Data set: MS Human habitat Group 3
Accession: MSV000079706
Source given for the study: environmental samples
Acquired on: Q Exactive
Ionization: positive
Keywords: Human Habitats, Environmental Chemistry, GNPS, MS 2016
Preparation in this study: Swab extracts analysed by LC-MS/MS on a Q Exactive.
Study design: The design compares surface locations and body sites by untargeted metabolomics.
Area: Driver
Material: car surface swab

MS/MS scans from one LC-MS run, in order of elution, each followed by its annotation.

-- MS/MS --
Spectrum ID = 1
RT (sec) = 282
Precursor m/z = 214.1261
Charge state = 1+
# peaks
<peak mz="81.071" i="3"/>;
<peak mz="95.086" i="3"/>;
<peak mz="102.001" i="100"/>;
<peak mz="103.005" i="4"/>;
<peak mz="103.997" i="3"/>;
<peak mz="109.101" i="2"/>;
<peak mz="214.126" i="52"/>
Ion formula C11H20NOS+; adduct and structure open. Estimated probability 1.00.
Peaks:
214.126 C11H20NOS+ precursor
102.001 C3H4NOS+ (loss of C8H16)

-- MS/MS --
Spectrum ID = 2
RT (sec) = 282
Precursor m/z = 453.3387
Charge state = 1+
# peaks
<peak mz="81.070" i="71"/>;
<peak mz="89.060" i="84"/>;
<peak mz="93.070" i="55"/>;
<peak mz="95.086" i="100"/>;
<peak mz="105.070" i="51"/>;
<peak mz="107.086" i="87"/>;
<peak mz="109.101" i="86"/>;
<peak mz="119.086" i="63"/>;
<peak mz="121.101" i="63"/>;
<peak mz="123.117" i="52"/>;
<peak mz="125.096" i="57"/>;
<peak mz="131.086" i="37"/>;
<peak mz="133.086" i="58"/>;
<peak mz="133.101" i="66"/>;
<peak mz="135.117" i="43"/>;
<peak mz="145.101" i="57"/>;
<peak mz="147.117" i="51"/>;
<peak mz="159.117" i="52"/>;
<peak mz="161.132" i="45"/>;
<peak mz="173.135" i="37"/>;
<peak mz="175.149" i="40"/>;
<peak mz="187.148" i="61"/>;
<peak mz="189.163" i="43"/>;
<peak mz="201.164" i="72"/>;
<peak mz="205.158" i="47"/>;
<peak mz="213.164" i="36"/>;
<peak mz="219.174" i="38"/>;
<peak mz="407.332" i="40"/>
Ion formula C30H45O3+; adduct and structure open. Estimated probability 1.00.
Peaks:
407.332 C29H43O+ (loss of CH2O2)
219.174 C15H23O+
213.164 C16H21+
205.158 C14H21O+
201.164 C15H21+
189.163 C14H21+
187.148 C14H19+
175.149 C13H19+
161.132 C12H17+
159.117 C12H15+
147.117 C11H15+
145.101 C11H13+
135.117 C10H15+
133.101 C10H13+
131.086 C10H11+
125.096 C8H13O+
123.117 C9H15+
121.101 C9H13+
119.086 C9H11+
109.101 C8H13+
107.086 C8H11+
105.070 C8H9+
95.086 C7H11+
93.070 C7H9+
81.070 C6H9+

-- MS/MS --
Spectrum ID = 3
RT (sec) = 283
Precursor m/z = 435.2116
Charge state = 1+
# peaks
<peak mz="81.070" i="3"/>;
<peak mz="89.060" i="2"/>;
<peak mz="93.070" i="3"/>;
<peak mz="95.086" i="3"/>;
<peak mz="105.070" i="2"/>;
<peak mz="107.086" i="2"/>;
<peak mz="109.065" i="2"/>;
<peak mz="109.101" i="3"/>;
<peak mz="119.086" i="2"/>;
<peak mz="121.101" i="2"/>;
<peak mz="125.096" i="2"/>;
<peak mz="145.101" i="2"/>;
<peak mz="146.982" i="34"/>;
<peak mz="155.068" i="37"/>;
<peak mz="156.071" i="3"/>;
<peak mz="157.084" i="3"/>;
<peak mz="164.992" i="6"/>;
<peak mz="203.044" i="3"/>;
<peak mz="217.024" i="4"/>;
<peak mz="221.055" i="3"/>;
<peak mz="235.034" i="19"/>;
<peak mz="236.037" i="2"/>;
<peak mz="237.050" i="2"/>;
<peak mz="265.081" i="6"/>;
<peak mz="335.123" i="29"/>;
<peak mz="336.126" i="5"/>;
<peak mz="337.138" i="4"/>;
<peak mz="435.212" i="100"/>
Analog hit: a known compound | CCCCOCCOP(=O)(OCCOCCCC)OCCOCCC(C)O | [M+Na]+ | delta -2.0157 | -H2. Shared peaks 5, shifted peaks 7. Ion C18H37NaO8P+, neutral C18H37O8P. The link is tentative.
Peaks:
435.212 C18H37NaO8P+ precursor
337.138 C12H27NaO7P+ (loss of C6H10O)
335.123 C12H25NaO7P+ (loss of C6H12O)
237.050 C6H15NaO6P+ (loss of C12H22O2)
235.034 C6H13NaO6P+
221.055 C6H15NaO5P+
217.024 C6H11NaO5P+
203.044 C6H13NaO4P+
164.992 C2H7NaO5P+
157.084 C6H14NaO3+
155.068 C6H12NaO3+
146.982 C2H5NaO4P+

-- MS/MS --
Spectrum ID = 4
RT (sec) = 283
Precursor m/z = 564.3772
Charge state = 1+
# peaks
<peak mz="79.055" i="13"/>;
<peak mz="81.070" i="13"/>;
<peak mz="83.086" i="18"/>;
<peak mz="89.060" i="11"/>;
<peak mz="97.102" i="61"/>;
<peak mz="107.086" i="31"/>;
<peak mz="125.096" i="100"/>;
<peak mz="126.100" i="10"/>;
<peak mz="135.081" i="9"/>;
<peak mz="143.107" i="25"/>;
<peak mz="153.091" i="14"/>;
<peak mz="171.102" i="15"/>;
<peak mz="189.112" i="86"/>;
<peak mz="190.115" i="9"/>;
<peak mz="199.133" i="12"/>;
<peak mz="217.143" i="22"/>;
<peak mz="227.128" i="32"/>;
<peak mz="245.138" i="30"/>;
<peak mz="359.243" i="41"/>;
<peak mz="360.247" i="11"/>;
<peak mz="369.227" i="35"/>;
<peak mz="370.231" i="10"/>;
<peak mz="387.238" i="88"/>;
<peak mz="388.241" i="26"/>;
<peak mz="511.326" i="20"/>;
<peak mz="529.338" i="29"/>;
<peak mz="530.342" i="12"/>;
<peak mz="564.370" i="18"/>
C28H54NO10+; most likely C28H50O10 as [M+NH4]+. No structure assigned. Estimated probability 0.96.
Peaks:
564.370 C28H54NO10+ precursor
529.338 C28H49O9+ (loss of H2O + NH3)
511.326 C28H47O8+ (loss of 2 H2O + NH3)
387.238 C20H35O7+ (loss of C8H19NO3)
359.243 C19H35O6+
245.138 C12H21O5+
227.128 C12H19O4+
217.143 C11H21O4+
199.133 C11H19O3+
189.112 C9H17O4+
171.102 C9H15O3+
153.091 C9H13O2+
143.107 C8H15O2+
125.096 C8H13O+
107.086 C8H11+
97.102 C7H13+
89.060 C4H9O2+
83.086 C6H11+
81.070 C6H9+
79.055 C6H7+

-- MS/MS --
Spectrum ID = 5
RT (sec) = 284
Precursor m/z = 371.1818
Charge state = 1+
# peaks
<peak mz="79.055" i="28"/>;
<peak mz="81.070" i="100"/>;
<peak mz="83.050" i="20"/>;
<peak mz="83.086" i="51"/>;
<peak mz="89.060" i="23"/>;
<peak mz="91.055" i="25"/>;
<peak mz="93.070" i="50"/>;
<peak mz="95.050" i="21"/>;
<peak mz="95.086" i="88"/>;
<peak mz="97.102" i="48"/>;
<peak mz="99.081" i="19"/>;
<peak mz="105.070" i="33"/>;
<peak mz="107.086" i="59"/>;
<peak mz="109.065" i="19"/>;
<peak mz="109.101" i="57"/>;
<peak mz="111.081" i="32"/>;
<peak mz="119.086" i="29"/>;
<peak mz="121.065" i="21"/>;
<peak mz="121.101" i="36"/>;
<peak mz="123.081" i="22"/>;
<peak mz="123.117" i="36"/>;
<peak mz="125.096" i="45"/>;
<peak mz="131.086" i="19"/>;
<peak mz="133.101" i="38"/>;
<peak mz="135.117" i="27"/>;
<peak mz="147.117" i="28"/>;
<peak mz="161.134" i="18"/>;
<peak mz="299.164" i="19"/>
Ion formula probably C20H28NaO5+. Estimated probability 0.59.
Peaks:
299.164 C19H23O3+ (loss of CH5NaO2)
147.117 C11H15+
135.117 C10H15+
133.101 C10H13+
131.086 C10H11+
125.096 C8H13O+
123.117 C9H15+
123.081 C8H11O+
121.101 C9H13+
121.065 C8H9O+
119.086 C9H11+
111.081 C7H11O+
109.101 C8H13+
109.065 C7H9O+
107.086 C8H11+
105.070 C8H9+
99.081 C6H11O+
97.102 C7H13+
95.086 C7H11+
95.050 C6H7O+
93.070 C7H9+
91.055 C7H7+
83.086 C6H11+
83.050 C5H7O+
81.070 C6H9+
79.055 C6H7+
